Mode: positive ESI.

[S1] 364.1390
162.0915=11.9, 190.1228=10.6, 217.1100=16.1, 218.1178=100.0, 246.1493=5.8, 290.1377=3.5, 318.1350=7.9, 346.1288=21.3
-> C18H22NO7+; most likely C18H21NO7 as [M+H]+. No structure assigned. Confidence 0.73. tR 10.1 min.
Annotated peaks: m/z 162.0915 C10H12NO+; m/z 190.1228 C12H16NO+; m/z 217.1100 C13H15NO2+•; m/z 218.1178 C13H16NO2+; m/z 246.1493 C15H20NO2+; m/z 346.1288 C18H20NO6+ loss of H2O

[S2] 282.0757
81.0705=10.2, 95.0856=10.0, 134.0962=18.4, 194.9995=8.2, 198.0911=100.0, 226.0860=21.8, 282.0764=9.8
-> The ion is best explained as C16H12NO4+. tR 10.3 min.
Annotated peaks: m/z 198.0911 C13H12NO+ loss of C3O3; m/z 226.0860 C14H12NO2+ loss of C2O2; m/z 282.0764 C16H12NO4+ (precursor)

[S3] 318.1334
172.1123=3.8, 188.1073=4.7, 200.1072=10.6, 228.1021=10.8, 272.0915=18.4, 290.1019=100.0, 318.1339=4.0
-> C17H20NO5+; most likely C17H19NO5 as [M+H]+. No structure assigned. Confidence 0.85. tR 10.1 min.
Annotated peaks: m/z 188.1073 C12H14NO+; m/z 200.1072 C13H14NO+; m/z 228.1021 C14H14NO2+ loss of C3H6O3; m/z 272.0915 C15H14NO4+ loss of C2H6O; m/z 290.1019 C15H16NO5+ loss of C2H4; m/z 318.1339 C17H20NO5+ (precursor)

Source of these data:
Mass spectrometer: Q Exactive
Preparation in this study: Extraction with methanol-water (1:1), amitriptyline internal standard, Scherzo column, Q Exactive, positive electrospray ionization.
Run type: pooled QC
Method: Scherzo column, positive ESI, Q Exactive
Data set: Tomato Endophyte Positive Mode
Tags: Tomato, Endophyte
